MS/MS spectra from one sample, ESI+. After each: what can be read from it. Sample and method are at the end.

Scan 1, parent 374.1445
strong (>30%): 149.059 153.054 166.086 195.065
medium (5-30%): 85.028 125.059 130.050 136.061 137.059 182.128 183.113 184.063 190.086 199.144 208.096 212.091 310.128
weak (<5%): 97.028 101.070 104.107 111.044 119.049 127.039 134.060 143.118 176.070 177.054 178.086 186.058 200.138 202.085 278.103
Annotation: C16H24NO9+; most likely C16H23NO9 as [M+H]+. No structure assigned. Estimated probability 0.98. Retention 1.8 min.
Peak assignments: 85.028: C4H5O2+; 125.059: C7H9O2+; 130.050: C5H8NO3+; 134.060: C8H8NO+; 137.059: C8H9O2+; 149.059: C9H9O2+; 153.054: C8H9O3+; 166.086: C9H12NO2+; 176.070: C10H10NO2+; 177.054: C10H9O3+; 190.086: C11H12NO2+; 195.065: C10H11O4+; 208.096: C11H14NO3+; 212.091: C10H14NO4+; 310.128: C15H20NO6+

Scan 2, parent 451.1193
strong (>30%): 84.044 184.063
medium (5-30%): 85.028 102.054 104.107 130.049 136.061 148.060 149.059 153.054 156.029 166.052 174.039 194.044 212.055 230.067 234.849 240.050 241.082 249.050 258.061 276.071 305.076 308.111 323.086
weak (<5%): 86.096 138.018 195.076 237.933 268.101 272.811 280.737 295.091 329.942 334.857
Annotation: C16H23N2O13+; most likely C16H22N2O13 as [M+H]+. No structure assigned. Class: Carboxylic acids and derivatives. Estimated probability 0.92. Retention 1.9 min.
Chance of each structure for C16H22N2O13 [M+H]+: beta-citryl-Glu-Glu, O=C(O)CCC(NC(=O)C(CCC(=O)O)NC(=O)C(O)(CC(=O)O)CC(=O)O)C(=O)O, p=21%; O=C(O)CCC(NC(=O)C(CCC(=O)O)NC(=O)CC(O)(CC(=O)O)C(=O)O)C(=O)O (in silico), p=5%; something else, p=74%
Peak assignments: 84.044: C4H6NO+; 85.028: C4H5O2+; 86.096: C5H12N+; 102.054: C4H8NO2+; 104.107: C5H14NO+; 130.049: C5H8NO3+; 138.018: C6H4NO3+; 148.060: C5H10NO4+; 149.059: C9H9O2+; 153.054: C8H9O3+; 156.029: C6H6NO4+; 174.039: C6H8NO5+; 184.063: C11H8N2O+•; 194.044: C9H8NO4+; 195.076: C9H11N2O3+; 212.055: C9H10NO5+; 240.050: C10H10NO6+; 241.082: C10H13N2O5+; 258.061: C10H12NO7+; 276.071: C10H14NO8+; 295.091: C13H15N2O6+; 305.076: C14H13N2O6+; 323.086: C14H15N2O7+

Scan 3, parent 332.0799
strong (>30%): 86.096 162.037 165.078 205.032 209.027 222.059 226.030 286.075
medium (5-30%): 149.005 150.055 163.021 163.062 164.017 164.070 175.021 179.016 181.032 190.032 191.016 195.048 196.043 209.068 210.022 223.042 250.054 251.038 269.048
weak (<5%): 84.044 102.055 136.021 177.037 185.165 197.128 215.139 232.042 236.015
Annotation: C13H18NO7S+; most likely C13H17NO7S as [M+H]+. No structure assigned. Class: Carboxylic acids and derivatives. Estimated probability 0.92. Retention 1.9 min.
Chance of each structure for C13H17NO7S [M+H]+: COc1cc(CC(N)C(=O)O)cc(SCC(O)C(=O)O)c1O (in silico), p=12%; COc1c(O)cc(CC(N)C(=O)O)cc1SCC(O)C(=O)O (in silico), p=6%; something else, p=82%
Peak assignments: 84.044: C4H6NO+; 86.096: C5H12N+; 102.055: C4H8NO2+; 149.005: C8H5OS+; 150.055: C8H8NO2+; 162.037: C9H8NS+; 163.021: C9H7OS+; 163.062: C9H9NO2+•; 164.017: C8H6NOS+; 164.070: C9H10NO2+; 165.078: C9H11NO2+•; 175.021: C10H7OS+; 177.037: C10H9OS+; 179.016: C9H7O2S+; 181.032: C9H9O2S+; 190.032: C10H8NOS+; 191.016: C10H7O2S+; 196.043: C9H10NO2S+; 205.032: C11H9O2S+; 209.027: C10H9O3S+; 209.068: C10H11NO4+•; 223.042: C11H11O3S+; 226.030: C10H10O4S+•; 232.042: C12H10NO2S+

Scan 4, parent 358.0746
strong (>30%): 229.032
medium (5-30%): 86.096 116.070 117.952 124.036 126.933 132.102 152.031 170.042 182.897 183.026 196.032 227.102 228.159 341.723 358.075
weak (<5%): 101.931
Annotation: C12H17NNaO10+; most likely C12H17NO10 as [M+Na]+. No structure assigned. Class: Carboxylic acids and derivatives. Estimated probability 0.94. Retention 1.9 min.
Chance of each structure for C12H17NO10 [M+Na]+: COC(=O)CC(O)(CC(=O)O)C(=O)NC(CCC(=O)O)C(=O)O (in silico), p=13%; COC(=O)C(O)(CC(=O)O)CC(=O)NC(CCC(=O)O)C(=O)O (in silico), p=9%; something else, p=78%
Peak assignments: 86.096: C5H12N+; 116.070: C5H10NO2+; 124.036: C4H7NNaO2+; 132.102: C6H14NO2+; 152.031: C5H7NNaO3+; 170.042: C5H9NNaO4+; 183.026: C6H8NaO5+; 229.032: C7H10NaO7+; 358.075: C12H17NNaO10+ precursor

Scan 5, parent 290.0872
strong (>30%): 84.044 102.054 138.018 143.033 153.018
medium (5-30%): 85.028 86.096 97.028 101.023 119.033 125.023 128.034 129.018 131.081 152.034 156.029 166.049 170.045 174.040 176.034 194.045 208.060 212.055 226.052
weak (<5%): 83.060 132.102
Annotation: Composition C11H16NO8+; not identified further. Estimated probability 0.93. Retention 2.1 min.
Peak assignments: 84.044: C4H6NO+; 85.028: C4H5O2+; 86.096: C5H12N+; 97.028: C5H5O2+; 101.023: C4H5O3+; 102.054: C4H8NO2+; 119.033: C4H7O4+; 125.023: C6H5O3+; 128.034: C5H6NO3+; 129.018: C5H5O4+; 138.018: C6H4NO3+; 143.033: C6H7O4+; 152.034: C7H6NO3+; 153.018: C7H5O4+; 156.029: C6H6NO4+; 166.049: C8H8NO3+; 170.045: C7H8NO4+; 174.040: C6H8NO5+; 176.034: C9H6NO3+; 194.045: C9H8NO4+; 208.060: C10H10NO4+; 212.055: C9H10NO5+

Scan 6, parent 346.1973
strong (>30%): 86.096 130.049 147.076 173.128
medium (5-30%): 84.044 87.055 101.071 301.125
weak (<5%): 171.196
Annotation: C15H28N3O6+; most likely C15H27N3O6 as [M+H]+. No structure assigned. Class: Carboxylic acids and derivatives. Estimated probability 0.98. Retention 2.8 min.
Peak assignments: 84.044: C4H6NO+; 86.096: C5H12N+; 87.055: C3H7N2O+; 101.071: C4H9N2O+; 130.049: C5H8NO3+; 147.076: C5H11N2O3+; 173.128: C8H17N2O2+

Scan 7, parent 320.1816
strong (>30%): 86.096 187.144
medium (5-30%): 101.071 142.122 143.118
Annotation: C13H26N3O6+; most likely C13H25N3O6 as [M+H]+. No structure assigned. Class: Polypeptides. Estimated probability 1.00. Retention 2.8 min.
Chance of each structure for C13H25N3O6 [M+H]+: Thr-Leu-Ser, CC(C)CC(NC(=O)C(N)C(C)O)C(=O)NC(CO)C(=O)O, p=12%; Thr-Ile-Ser, CCC(C)C(NC(=O)C(N)C(C)O)C(=O)NC(CO)C(=O)O, p=10%; something else, p=78%
Peak assignments: 86.096: C5H12N+; 101.071: C4H9N2O+; 142.122: C8H16NO+; 143.118: C7H15N2O+; 187.144: C9H19N2O2+

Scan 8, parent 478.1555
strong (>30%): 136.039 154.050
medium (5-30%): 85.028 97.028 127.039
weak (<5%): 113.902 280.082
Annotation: Composition C19H28NO13+; not identified further. Estimated probability 0.99. Retention 2.8 min.
Peak assignments: 85.028: C4H5O2+; 97.028: C5H5O2+; 127.039: C6H7O3+; 136.039: C7H6NO2+; 154.050: C7H8NO3+

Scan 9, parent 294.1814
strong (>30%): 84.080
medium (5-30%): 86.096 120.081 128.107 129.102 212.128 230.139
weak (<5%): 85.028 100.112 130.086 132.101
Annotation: Composition C15H24N3O3+; not identified further. Class: Carboxylic acids and derivatives. Estimated probability 0.98. Retention 2.9 min.
Peak assignments: 84.080: C5H10N+; 85.028: C4H5O2+; 86.096: C5H12N+; 100.112: C6H14N+; 120.081: C8H10N+; 128.107: C7H14NO+; 129.102: C6H13N2O+; 130.086: C6H12NO2+; 212.128: C11H18NO3+

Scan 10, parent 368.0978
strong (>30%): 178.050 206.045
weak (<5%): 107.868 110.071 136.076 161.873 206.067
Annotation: Ion formula probably C16H18NO9+. Estimated probability 0.88. Retention 3.3 min.
Peak assignments: 178.050: C9H8NO3+; 206.045: C10H8NO4+

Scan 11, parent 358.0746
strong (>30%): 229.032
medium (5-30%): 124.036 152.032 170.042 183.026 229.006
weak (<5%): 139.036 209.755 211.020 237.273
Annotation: C12H17NNaO10+; most likely C12H17NO10 as [M+Na]+. No structure assigned. Class: Carboxylic acids and derivatives. Estimated probability 0.98. Retention 3.4 min.
Chance of each structure for C12H17NO10 [M+Na]+: COC(=O)CC(O)(CC(=O)O)C(=O)NC(CCC(=O)O)C(=O)O (in silico), p=13%; COC(=O)C(O)(CC(=O)O)CC(=O)NC(CCC(=O)O)C(=O)O (in silico), p=9%; something else, p=78%
Peak assignments: 124.036: C4H7NNaO2+; 139.036: C5H8NaO3+; 152.032: C5H7NNaO3+; 170.042: C5H9NNaO4+; 183.026: C6H8NaO5+; 211.020: C7H8NaO6+; 229.032: C7H10NaO7+

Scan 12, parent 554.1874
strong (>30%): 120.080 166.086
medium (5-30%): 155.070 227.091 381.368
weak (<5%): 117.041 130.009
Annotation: Ion formula probably C25H32NO13+. Class: Carboxylic acids and derivatives. Estimated probability 0.67. Retention 3.6 min.
Peak assignments: 120.080: C8H10N+; 155.070: C8H11O3+; 166.086: C9H12NO2+; 227.091: C11H15O5+

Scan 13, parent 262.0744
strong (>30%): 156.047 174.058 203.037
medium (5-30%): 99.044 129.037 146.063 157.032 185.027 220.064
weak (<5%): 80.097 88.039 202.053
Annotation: C10H16NO5S+; most likely C10H15NO5S as [M+H]+. No structure assigned. Class: Carboxylic acids and derivatives. Estimated probability 0.98. Retention 3.8 min.
Peak assignments: 99.044: C5H7O2+; 129.037: C6H9OS+; 146.063: C6H12NOS+; 156.047: C7H10NOS+; 157.032: C7H9O2S+; 174.058: C7H12NO2S+; 185.027: C8H9O3S+; 203.037: C8H11O4S+

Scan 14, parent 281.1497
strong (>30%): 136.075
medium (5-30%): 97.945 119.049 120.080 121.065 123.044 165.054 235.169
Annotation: C14H21N2O4+; most likely C14H20N2O4 as [M+H]+. No structure assigned. Class: Carboxylic acids and derivatives. Estimated probability 0.96. Retention 3.9 min.
Chance of each structure for C14H20N2O4 [M+H]+: CCCC(N)C(=O)NC(Cc1ccc(O)cc1)C(=O)O, p=11%; Tyrosyl-Valine, CC(C)C(NC(=O)C(N)Cc1ccc(O)cc1)C(=O)O, p=5%; CCC(CN)C(=O)NC(Cc1ccc(O)cc1)C(=O)O, p=3%; something else, p=81%
Peak assignments: 119.049: C8H7O+; 120.080: C8H10N+; 121.065: C8H9O+; 123.044: C7H7O2+; 136.075: C8H10NO+; 165.054: C9H9O3+

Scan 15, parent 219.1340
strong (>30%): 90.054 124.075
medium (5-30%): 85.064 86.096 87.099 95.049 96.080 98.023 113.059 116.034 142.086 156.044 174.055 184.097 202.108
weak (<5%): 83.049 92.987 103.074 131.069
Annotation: Composition C9H19N2O4+; not identified further. Class: Carboxylic acids and derivatives. Estimated probability 1.00. Retention 4.0 min.
Peak assignments: 83.049: C5H7O+; 85.064: C5H9O+; 86.096: C5H12N+; 90.054: C3H8NO2+; 95.049: C6H7O+; 96.080: C6H10N+; 98.023: C4H4NO2+; 103.074: C5H11O2+; 113.059: C6H9O2+; 116.034: C4H6NO3+; 124.075: C7H10NO+; 131.069: C6H11O3+; 142.086: C7H12NO2+; 184.097: C9H14NO3+; 202.108: C9H16NO4+

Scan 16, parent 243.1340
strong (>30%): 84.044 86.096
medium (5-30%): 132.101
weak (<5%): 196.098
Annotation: Composition C11H19N2O4+; not identified further. Class: Carboxylic acids and derivatives. Estimated probability 1.00. Retention 4.7 min.
Peak assignments: 84.044: C4H6NO+; 86.096: C5H12N+; 132.101: C6H14NO2+

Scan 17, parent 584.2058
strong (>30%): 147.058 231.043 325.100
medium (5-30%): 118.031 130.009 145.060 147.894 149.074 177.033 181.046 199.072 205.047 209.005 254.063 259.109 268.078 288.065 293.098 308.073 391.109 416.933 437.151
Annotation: C21H38N5O10S2+; most likely C21H37N5O10S2 as [M+H]+. No structure assigned. Class: Carboxylic acids and derivatives. Estimated probability 0.91. Retention 5.1 min.
Chance of each structure for C21H37N5O10S2 [M+H]+: CC(C)(CO)C(O)C(=O)NCCC(=O)NCCSSCC(NC(=O)CCC(N)C(=O)O)C(=O)NCC(=O)O (in silico), p=20%; something else, p=80%
Peak assignments: 118.031: C4H8NOS+; 145.060: C5H9N2O3+; 147.058: C5H11N2OS+; 149.074: C5H13N2OS+; 308.073: C18H14NO2S+; 437.151: C16H29N4O6S2+

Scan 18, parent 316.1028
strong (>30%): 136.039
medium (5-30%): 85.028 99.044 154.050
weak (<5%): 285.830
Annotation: Composition C13H18NO8+; not identified further. Estimated probability 0.98. Retention 5.3 min.
Peak assignments: 85.028: C4H5O2+; 99.044: C5H7O2+; 136.039: C7H6NO2+; 154.050: C7H8NO3+

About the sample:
Organism: Sorghum bicolor
MS platform: Orbitrap Fusion
Method: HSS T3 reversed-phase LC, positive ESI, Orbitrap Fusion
Strain: accession PI56
Material: root
Dataset: Sorghum Root Metabolomics
